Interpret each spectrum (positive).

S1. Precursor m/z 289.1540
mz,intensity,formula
84.0814,72,C5H10N+
86.0971,71,C5H12N+
105.0704,122,C8H9+
144.1020,100,C7H14NO2+
158.0602,265,C10H8NO+
160.0761,70,C10H10NO+
175.0867,62,C10H11N2O+
243.1495,395,C15H19N2O+ loss of CH2O2
271.1447,92,C16H19N2O2+ loss of H2O
289.1548,999,C16H21N2O3+ (precursor)
Result: Ion C16H21N2O3+, likely [M+H]+ of C16H20N2O3; structure open. Eluted at 4.1 min.

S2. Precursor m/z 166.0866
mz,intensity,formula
80.0502,940,C5H6N+ loss of C4H6O2
82.0658,40,C5H8N+ loss of C4H4O2
87.0447,999,C4H7O2+ loss of C5H5N
96.0449,33,
110.0604,37,
120.0812,108,C8H10N+ loss of CH2O2
136.0759,494,C8H10NO+ loss of CH2O
166.0864,708,C9H12NO2+ (precursor)
Result: Ion formula C9H12NO2+; adduct and structure open. Eluted at 4.1 min.

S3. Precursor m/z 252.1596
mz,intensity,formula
136.0619,24,
149.0834,23,
166.1423,17,
206.1541,484,C13H20NO+ loss of CH2O2
234.1489,566,C14H20NO2+ loss of H2O
252.1591,999,C14H22NO3+ (precursor)
Result: Ion C14H22NO3+, likely [M+H]+ of C14H21NO3; structure open. Eluted at 4.2 min.
Structure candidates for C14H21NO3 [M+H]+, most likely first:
0.10 CC(C)CC(NCCc1ccc(O)cc1)C(=O)O
0.06 8-(5-hydroxy-6-methyl-2-pyridinyl)octanoic acid, Cc1nc(CCCCCCCC(=O)O)ccc1O
0.05 2-[(2-hydroxy-2-phenylethyl)amino]-4-methylpentanoic acid, CC(C)CC(NCC(O)c1ccccc1)C(=O)O
0.79 none of these

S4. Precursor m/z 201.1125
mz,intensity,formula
86.0970,174,
91.0548,184,C7H7+
93.0705,122,C7H9+
95.0861,220,C7H11+
101.0238,157,C4H5O3+
109.1016,179,C8H13+ loss of C2H4O4
119.0859,999,C9H11+ loss of CH6O4
137.0963,998,C9H13O+ loss of CH2O2 + H2O
165.0912,135,C10H13O2+ loss of 2 H2O
201.1123,564,C10H17O4+ (precursor)
Result: Level 4: C10H17O4+. Eluted at 4.2 min.

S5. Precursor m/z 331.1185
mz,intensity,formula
123.0444,152,C7H7O2+
149.0600,999,C9H9O2+
161.0600,73,C10H9O2+
165.0549,109,C9H9O3+
249.1458,50,
295.0966,126,C18H15O4+ loss of 2 H2O
299.1613,81,
313.1074,147,C18H17O5+ loss of H2O
313.1758,35,
331.1192,36,C18H19O6+ (precursor)
Result: Ion C18H19O6+, likely [M+H]+ of C18H18O6; structure open. Likely class: Furanoid lignans. Eluted at 4.3 min.
Structure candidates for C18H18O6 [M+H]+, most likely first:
0.13 3,4-bis[(3,4-dihydroxyphenyl)methyl]oxolan-2-one, O=C1OCC(Cc2ccc(O)c(O)c2)C1Cc1ccc(O)c(O)c1
0.06 O=C1OCC(Cc2cc(O)cc(O)c2)C1Cc1cc(O)cc(O)c1 (in silico)
0.81 none of these

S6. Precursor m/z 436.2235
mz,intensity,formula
145.0286,60,C9H5O2+
263.0704,54,C17H11O3+
265.0861,86,C17H13O3+
290.0813,85,C18H12NO3+
291.0654,186,C18H11O4+
320.1281,60,C20H18NO3+
347.1396,65,C21H19N2O3+ loss of C4H11NO
348.1234,579,C21H18NO4+ loss of C4H12N2
419.1971,362,C25H27N2O4+ loss of NH3
436.2238,999,C25H30N3O4+ (precursor)
Result: Ion C25H30N3O4+, likely [M+H]+ of C25H29N3O4; structure open. Eluted at 4.3 min.
Structure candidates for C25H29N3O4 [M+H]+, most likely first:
0.28 Cadabicine, O=C1C=Cc2ccc(O)c(c2)Oc2ccc(cc2)C=CC(=O)NCCCNCCCCN1
0.08 O=C1C=Cc2ccc(cc2)Oc2cc(ccc2O)C=CC(=O)NCCCNCCCCN1 (in silico)
0.64 none of these

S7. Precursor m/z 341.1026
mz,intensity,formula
237.0912,335,C16H13O2+
247.0755,67,C17H11O2+ loss of C2H6O4
250.0627,85,
263.0702,65,C17H11O3+ loss of C2H6O3
265.0861,999,C17H13O3+ loss of C2H4O3
282.0891,75,
291.0654,171,C18H11O4+ loss of CH6O2
297.1122,382,C18H17O4+ loss of CO2
308.0681,64,
323.0916,333,C19H15O5+ loss of H2O
Result: Ion C19H17O6+, likely [M+H]+ of C19H16O6; structure open. Eluted at 4.3 min.

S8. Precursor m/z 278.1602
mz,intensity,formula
125.0964,88,C8H13O+
127.1120,105,C8H15O+
133.1014,99,C10H13+
153.0911,132,C9H13O2+
171.1019,98,C9H15O3+
179.1068,108,C11H15O2+ loss of CH9NO4
189.1123,112,C9H17O4+ loss of C3H7NO2
197.1174,999,C11H17O3+ loss of CH7NO3
215.1280,780,C11H19O4+ loss of CH5NO2
225.1122,201,C12H17O4+ loss of 2 H2O + NH3
Result: Ion C12H24NO6+, likely [M+NH4]+ of C12H20O6; structure open. Eluted at 4.3 min.
Structure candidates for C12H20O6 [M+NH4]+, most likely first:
0.14 O=C(O)CCCCCCCC(=O)CC(O)C(=O)O (in silico)
0.09 8-[(2S,4S)-2,4-dihydroxy-3-oxooxolan-2-yl]octanoic acid, O=C(O)CCCCCCCC1(O)OCC(O)C1=O
0.77 none of these

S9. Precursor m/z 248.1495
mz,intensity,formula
95.0861,46,C7H11+
111.0445,34,C6H7O2+
121.1016,45,C9H13+
139.1119,62,C9H15O+
149.0964,79,C10H13O+ loss of CH9NO4
167.1069,999,C10H15O2+ loss of CH7NO3
177.0912,88,C11H13O2+ loss of H9NO3
195.1019,487,C11H15O3+ loss of 2 H2O + NH3
213.1124,361,C11H17O4+ loss of H2O + NH3
Result: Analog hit: 4-Oxododecanedioic acid | O=C(O)CCCCCCCC(=O)CCC(=O)O | [M+NH4]+ | delta -14.0157 | -CH2. Formula C11H18O5, [M+NH4]+. The link is tentative. Eluted at 4.3 min.

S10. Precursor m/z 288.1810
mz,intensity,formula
128.0709,365,C6H10NO2+
163.1121,160,C11H15O+
174.0763,416,C7H12NO4+
181.1226,170,C11H17O2+
191.1070,227,C12H15O2+ loss of C2H11NO3
227.1279,249,C12H19O4+ loss of C2H7NO
242.1755,166,C13H24NO3+ loss of CH2O2
252.1598,464,C14H22NO3+ loss of 2 H2O
260.1260,182,
270.1706,999,C14H24NO4+ loss of H2O
Result: Ion formula C14H26NO5+; adduct and structure open. Eluted at 4.3 min.

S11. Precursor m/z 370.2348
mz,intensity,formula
86.0971,227,C5H12N+
116.0710,999,C5H10NO2+
120.0811,294,C8H10N+
128.1072,171,C7H14NO+
151.0391,92,C8H7O3+
177.1027,157,C10H13N2O+
215.1395,181,C10H19N2O3+
245.0450,99,
246.0481,161,
255.1704,102,C13H23N2O3+
Result: Ion C18H32N3O5+, likely [M+H]+ of C18H31N3O5; structure open. Likely class: Carboxylic acids and derivatives. Another ion of the same compound would help confirm this. Eluted at 4.5 min.

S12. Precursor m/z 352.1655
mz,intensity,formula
120.0812,155,C8H10N+ phenylalanine immonium
130.0654,356,C9H8N+ indolylmethyl (quinolinium)
132.0810,235,C9H10N+ (*Cc1c[nH]c2ccccc12)
144.0810,445,C10H10N+
146.0602,113,C9H8NO+
159.0919,999,C10H11N2+ tryptophan immonium
170.0602,240,C11H8NO+
307.1450,36,C19H19N2O2+ loss of CH3NO
334.2118,77,
335.1392,561,C20H19N2O3+ loss of NH3
Result: Neutral formula C20H21N3O3 ([M+H]+); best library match Trp-Phe, SMILES NC(Cc1c[nH]c2ccccc12)C(=O)NC(Cc1ccccc1)C(=O)O. Belongs to Organic acids and derivatives / Carboxylic acids and derivatives. Eluted at 4.5 min.

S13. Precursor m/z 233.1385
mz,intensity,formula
91.0548,157,C7H7+
107.0860,141,C8H11+
109.1017,276,C8H13+
133.1015,999,C10H13+
151.1120,736,C10H15O+ loss of CH6O4
161.0963,211,C11H13O+ loss of H8O4
169.1225,154,C10H17O2+ loss of CH2O2 + H2O
179.1069,279,C11H15O2+ loss of 3 H2O
197.1174,126,C11H17O3+ loss of 2 H2O
215.1280,505,C11H19O4+ loss of H2O
Result: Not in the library, but it fragments like Hydroxysebacic acid (O=C(O)CCCCCCC(O)CC(=O)O) offset by +14.0157 = +CH2. Formula C11H20O5, [M+H]+. Suggests one more CH2 (methylated form or homolog). The link is tentative. Eluted at 4.5 min.

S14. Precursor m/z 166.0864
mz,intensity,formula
80.0501,992,C5H6N+ loss of C4H6O2
87.0446,999,C4H7O2+ loss of C5H5N
120.0810,52,C8H10N+ loss of CH2O2
136.0758,490,C8H10NO+ loss of CH2O
166.0863,657,C9H12NO2+ (precursor)
Result: Ion formula C9H12NO2+; adduct and structure open. Eluted at 4.5 min.

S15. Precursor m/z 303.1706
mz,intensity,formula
124.0760,208,C7H10NO+
133.0651,61,C9H9O+
158.0603,197,C10H8NO+
158.1178,60,C8H16NO2+
180.1021,999,C10H14NO2+
243.1131,54,C14H15N2O2+ loss of C3H8O
257.1289,144,C15H17N2O2+ loss of C2H6O
257.1649,312,C16H21N2O+ loss of CH2O2
285.1237,220,
303.1704,487,C17H23N2O3+ (precursor)
Result: Ion C17H23N2O3+, likely [M+H]+ of C17H22N2O3; structure open. Eluted at 4.5 min.

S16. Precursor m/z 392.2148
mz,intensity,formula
86.0971,188,C5H12N+
138.0528,53,C5H9NNaO2+
140.0685,27,C5H11NNaO2+
196.0947,150,C8H15NNaO3+
199.1807,105,C11H23N2O+
227.1757,29,C12H23N2O2+
249.1576,128,C12H22N2NaO2+
277.1520,24,C13H22N2NaO3+
295.1630,440,C13H24N2NaO4+ loss of C5H7NO
392.2149,999,C18H31N3NaO5+ (precursor)
Result: Ion C18H31N3NaO5+, likely [M+Na]+ of C18H31N3O5; structure open. Likely class: Carboxylic acids and derivatives. Eluted at 4.5 min.

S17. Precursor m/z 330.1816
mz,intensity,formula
86.0971,108,C5H12N+
141.1024,81,C7H13N2O+
144.0810,999,C10H10N+
156.0810,118,C11H10N+
170.0602,83,C11H8NO+
171.0919,169,C11H11N2+
182.0604,104,C12H8NO+
294.2433,55,
312.2529,85,
313.1549,112,C18H21N2O3+ loss of NH3
Result: Ion C18H24N3O3+, likely [M+H]+ of C18H23N3O3; structure open. Likely class: Carboxylic acids and derivatives. Eluted at 4.6 min.
Structure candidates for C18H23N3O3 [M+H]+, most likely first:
0.10 CC(C)CC(NC(=O)C1Cc2c([nH]c3ccccc23)CN1)C(=O)O (in silico)
0.03 CCC(C)C(NC(=O)C1Cc2c([nH]c3ccccc23)CN1)C(=O)O (in silico)
0.87 none of these

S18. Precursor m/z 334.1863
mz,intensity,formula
184.1335,179,C10H18NO2+
186.1493,48,C10H20NO2+
201.1362,243,
202.1440,372,C10H20NO3+
210.0764,64,
220.1546,79,C10H22NO4+
256.1547,52,C13H22NO4+ loss of C2H6O3
298.1652,356,C15H24NO5+ loss of 2 H2O
316.1758,999,C15H26NO6+ loss of H2O
334.1853,501,C15H28NO7+ (precursor)
Result: Best formula C15H27NO7 as [M+H]+; not identified further. Eluted at 4.6 min.

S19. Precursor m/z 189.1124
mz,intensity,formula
79.0549,67,C6H7+
81.0705,76,C6H9+
83.0862,290,C6H11+
97.1017,942,C7H13+ loss of C2H4O4
107.0859,211,C8H11+ loss of CH6O4
125.0963,999,C8H13O+ loss of CH2O2 + H2O
135.0806,79,C9H11O+ loss of 3 H2O
153.0911,57,C9H13O2+ loss of 2 H2O
171.1016,76,C9H15O3+ loss of H2O
189.1122,416,C9H17O4+ (precursor)
Result: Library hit: Azelaic acid; C9H16O4; [M+H]+; O=C(O)CCCCCCCC(=O)O. Shorthand FA 9:1;O2. Compound class: Lipids and lipid-like molecules > Fatty Acyls. Eluted at 4.6 min.

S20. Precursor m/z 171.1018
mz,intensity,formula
79.0549,194,C6H7+ loss of C3H8O3
81.0706,189,C6H9+ loss of C3H6O3
83.0498,58,C5H7O+ loss of C4H8O2
83.0862,569,C6H11+ loss of C3H4O3
93.0705,52,C7H9+ loss of C2H6O3
97.1017,999,C7H13+ loss of C2H2O3
107.0860,241,C8H11+ loss of CH2O2 + H2O
125.0964,301,C8H13O+ loss of CH2O2
135.0806,33,
Result: Ion formula C9H15O3+; adduct and structure open. Eluted at 4.6 min.

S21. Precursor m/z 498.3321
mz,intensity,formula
86.0971,412,C5H12N+
116.0710,218,C5H10NO2+
143.1182,292,C7H15N2O+
171.1130,510,C8H15N2O2+
185.1651,100,C10H21N2O+
225.1601,234,C12H21N2O2+
229.1549,167,C11H21N2O3+
270.1815,999,C13H24N3O3+
355.2708,110,C18H35N4O3+
383.2660,129,C19H35N4O4+
Result: Ion C24H44N5O6+, likely [M+H]+ of C24H43N5O6; structure open. Eluted at 4.6 min.

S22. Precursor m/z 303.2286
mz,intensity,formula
88.0763,86,C4H10NO+
144.1385,999,C8H18NO+
154.1228,40,C9H16NO+
180.1020,95,
285.2174,102,C15H29N2O3+ loss of H2O
303.2285,468,C15H31N2O4+ (precursor)
Result: Ion C15H31N2O4+, likely [M+H]+ of C15H30N2O4; structure open. Likely class: Carboxylic acids and derivatives. Eluted at 4.6 min.

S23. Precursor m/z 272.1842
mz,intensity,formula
147.1170,196,C11H15+
165.1276,77,C11H17O+
166.1227,173,C10H16NO+
184.1335,338,C10H18NO2+ loss of C4H8O2
229.1436,168,C12H21O4+ loss of C2H5N
236.1649,87,C14H22NO2+ loss of 2 H2O
254.1752,999,C14H24NO3+ loss of H2O
254.2115,301,
255.1601,79,C14H23O4+ loss of NH3
272.1864,361,C14H26NO4+ (precursor)
Result: Ion formula C14H26NO4+; adduct and structure open. Eluted at 4.6 min.

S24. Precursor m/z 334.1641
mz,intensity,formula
107.0496,206,C7H7O+
133.0650,380,C9H9O+
145.0649,66,C10H9O+
161.0598,50,C10H9O2+
187.0756,188,C12H11O2+
205.0862,109,C12H13O3+
239.1068,44,C16H15O2+ loss of C2H9NO3
263.1066,169,C18H15O2+ loss of H9NO3
281.1174,999,C18H17O3+ loss of 2 H2O + NH3
316.1756,62,
Result: Ion C18H24NO5+, likely [M+NH4]+ of C18H20O5; structure open. Eluted at 4.7 min.

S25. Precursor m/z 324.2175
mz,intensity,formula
86.0971,999,C5H12N+
105.0704,344,C8H9+
131.0858,285,C10H11+
132.1022,666,C6H14NO2+
133.1014,941,C10H13+
147.1170,421,C11H15+
151.1119,323,C10H15O+
175.1119,322,C12H15O+
193.1223,262,C12H17O2+
324.2175,264,C18H30NO4+ (precursor)
Result: Tentative: JA-L-Ile (C18H29NO4, [M+H]+), CCC=CCC1C(=O)CCC1CC(=O)NC(C(=O)O)C(C)CC, or a close isomer. (Organic acids and derivatives > Carboxylic acids and derivatives). Eluted at 4.7 min.

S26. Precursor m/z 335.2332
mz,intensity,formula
84.0815,134,C5H10N+
86.0971,46,C5H12N+
120.0811,48,C8H10N+
126.0917,33,C7H12NO+
130.0865,66,C6H12NO2+
164.1437,155,C11H18N+
271.2060,27,
293.2229,40,C17H29N2O2+ loss of C2H2O
317.1793,26,
335.2332,999,C19H31N2O3+ (precursor)
Result: Ion C19H31N2O3+, likely [M+H]+ of C19H30N2O3; structure open. Eluted at 4.7 min.

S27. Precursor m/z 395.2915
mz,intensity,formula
81.0706,87,C6H9+
121.1015,82,C9H13+
243.1746,100,
271.1697,103,
313.1776,86,
342.2429,206,C22H32NO2+ loss of 2 H2O + NH3
359.2694,395,C22H35N2O2+ loss of 2 H2O
360.2533,102,C22H34NO3+ loss of H2O + NH3
377.2801,999,C22H37N2O3+ loss of H2O
395.2907,566,C22H39N2O4+ (precursor)
Result: Ion C22H39N2O4+, likely [M+H]+ of C22H38N2O4; structure open. Eluted at 4.8 min.

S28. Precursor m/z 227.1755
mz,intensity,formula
86.0971,999,C5H12N+
114.0918,129,C6H12NO+
153.1388,67,C9H17N2+ loss of C3H6O2
154.1592,278,C10H20N+ loss of C2H3NO2
157.1337,138,C8H17N2O+ loss of C4H6O
163.1118,62,C11H15O+ loss of CH8N2O
182.1542,262,C11H20NO+ loss of CH3NO
191.1068,60,
199.1807,254,C11H23N2O+ loss of CO
227.1758,667,C12H23N2O2+ (precursor)
Result: Ion C12H23N2O2+, likely [M+H]+ of C12H22N2O2; structure open. Likely class: Carboxylic acids and derivatives. Eluted at 4.8 min.
Structure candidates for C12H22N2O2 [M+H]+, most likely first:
0.51 Cyclo(L-leucyl-leucyl), CC(C)CC1NC(=O)C(CC(C)C)NC1=O
0.04 Cyclo-(Leu-Ile), CCC(C)C1N=C(O)C(CC(C)C)N=C1O
0.45 none of these

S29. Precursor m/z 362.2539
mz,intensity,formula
81.0705,463,C6H9+
121.1015,265,C9H13+
137.0962,543,C9H13O+
147.1169,373,C11H15+
165.1275,259,C11H17O+
173.1174,557,C9H17O3+
211.1329,323,
273.1849,379,C18H25O2+ loss of H11NO4
291.1955,999,C18H27O3+ loss of H9NO3
309.2060,924,C18H29O4+ loss of 2 H2O + NH3
Result: Ion formula C18H36NO6+; adduct and structure open. Eluted at 4.9 min.

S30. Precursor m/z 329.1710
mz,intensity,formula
124.0760,93,C7H10NO+
126.0552,137,C6H8NO2+
139.1119,58,C9H15O+
154.0500,999,C7H8NO3+
170.0813,355,C8H12NO3+
185.1174,98,C10H17O3+
239.1394,63,C12H19N2O3+ loss of C3H6O3
283.1654,551,C14H23N2O4+ loss of CH2O2
285.1446,433,C13H21N2O5+ loss of C2H4O
329.1706,985,C15H25N2O6+ (precursor)
Result: Ion formula C15H25N2O6+; adduct and structure open. Eluted at 4.9 min.

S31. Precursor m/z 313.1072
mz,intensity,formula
207.0804,35,
221.0961,173,C16H13O+ loss of C2H4O4
225.0910,118,C15H13O2+ loss of C3H4O3
249.0910,292,C17H13O2+ loss of CH2O2 + H2O
253.0859,122,C16H13O3+ loss of C2H4O2
267.1015,562,C17H15O3+ loss of CH2O2
277.0859,96,C18H13O3+ loss of 2 H2O
295.0964,999,C18H15O4+ loss of H2O
313.1067,78,C18H17O5+ (precursor)
Result: Ion formula C18H17O5+; adduct and structure open. Eluted at 4.9 min.

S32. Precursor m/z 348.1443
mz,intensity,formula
221.0962,55,C16H13O+
225.0911,36,
249.0911,113,C17H13O2+ loss of CH9NO4
267.1017,319,C17H15O3+ loss of CH7NO3
277.0860,41,C18H13O3+ loss of H9NO3
295.0966,999,C18H15O4+ loss of 2 H2O + NH3
313.1071,98,C18H17O5+ loss of H2O + NH3
Result: Ion formula C18H22NO6+; adduct and structure open. Eluted at 4.9 min.

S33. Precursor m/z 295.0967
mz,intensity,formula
107.0496,18,
207.0804,26,C15H11O+ loss of C3H4O3
221.0962,147,C16H13O+ loss of C2H2O3
225.0911,59,C15H13O2+ loss of C3H2O2
249.0911,235,C17H13O2+ loss of CH2O2
267.1017,503,C17H15O3+ loss of CO
277.0860,74,C18H13O3+ loss of H2O
277.2172,15,
295.0966,999,C18H15O4+ (precursor)
Result: Ion formula C18H15O4+; adduct and structure open. Eluted at 4.9 min.

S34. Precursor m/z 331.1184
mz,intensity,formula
172.0866,147,
221.0965,140,C16H13O+
225.0912,109,C15H13O2+
249.0912,254,C17H13O2+ loss of CH6O4
267.1017,526,C17H15O3+ loss of CH2O2 + H2O
267.1743,76,
277.0857,88,C18H13O3+ loss of 3 H2O
277.2164,87,
285.1685,89,
295.0966,999,C18H15O4+ loss of 2 H2O
Result: Ion C18H19O6+, likely [M+H]+ of C18H18O6; structure open. Eluted at 4.9 min.

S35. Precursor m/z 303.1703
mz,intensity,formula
124.0760,49,C7H10NO+
130.0654,119,C9H8N+
158.0603,476,C10H8NO+
158.1178,131,C8H16NO2+
160.0759,104,C10H10NO+
170.1178,68,C9H16NO2+
175.0868,101,C10H11N2O+
180.1021,203,C10H14NO2+
257.1650,700,C16H21N2O+ loss of CH2O2
303.1706,999,C17H23N2O3+ (precursor)
Result: Ion C17H23N2O3+, likely [M+H]+ of C17H22N2O3; structure open. Eluted at 4.9 min.

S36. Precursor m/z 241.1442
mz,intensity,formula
81.0705,264,C6H9+
121.0651,613,C8H9O+
145.1013,282,C11H13+ loss of C2H8O4
159.1170,486,C12H15+ loss of CH6O4
169.1013,329,C13H13+ loss of H8O4
177.1275,394,C12H17O+ loss of CH2O2 + H2O
187.1119,626,C13H15O+ loss of 3 H2O
205.1225,999,C13H17O2+ loss of 2 H2O
223.1329,346,C13H19O3+ loss of H2O
241.1437,940,C13H21O4+ (precursor)
Result: Ion C13H21O4+, likely [M+H]+ of C13H20O4; structure open. Eluted at 4.9 min.

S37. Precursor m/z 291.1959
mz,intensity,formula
81.0706,333,C6H9+
105.0704,371,C8H9+
109.0652,332,C7H9O+
119.0859,221,C9H11+
121.0651,240,C8H9O+
135.0806,283,C9H11O+
145.1014,229,C11H13+
149.0963,225,C10H13O+
273.1849,498,C18H25O2+ loss of H2O
291.1967,999,C18H27O3+ (precursor)
Result: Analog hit: 8-[3-oxo-2-[(E)-pent-2-enyl]cyclopenten-1-yl]octanoic acid | CCC=CCC1=C(CCCCCCCC(=O)O)CCC1=O | [M+H]+ | delta -2.0157 | -H2. Likely C18H26O3, observed as [M+H]+. The link is tentative. Eluted at 5.0 min.

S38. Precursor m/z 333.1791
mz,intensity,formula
138.0529,24,
218.1156,77,C11H17NNaO2+
220.0583,103,C9H11NNaO4+
236.1259,692,C11H19NNaO3+ loss of C5H7NO
255.1129,128,
301.1189,58,
333.1782,999,C16H26N2NaO4+ (precursor)
Result: Ion C16H26N2NaO4+, likely [M+Na]+ of C16H26N2O4; structure open. Likely class: Carboxylic acids and derivatives. Eluted at 5.0 min.
Structure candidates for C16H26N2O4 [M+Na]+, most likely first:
0.17 O=C(CCC(=O)N1CCCC1C(=O)O)NC1CCCCCC1
0.83 none of these

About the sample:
Organism: Mus musculus
Acquired on: Q Exactive
Preparation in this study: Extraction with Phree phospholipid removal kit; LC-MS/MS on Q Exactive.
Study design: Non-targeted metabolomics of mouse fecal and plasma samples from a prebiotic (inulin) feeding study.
Material: feces
Extract: Phree phospholipid removal kit
Treatment: inulin prebiotic
Dataset: Plasma and Fecal Samples
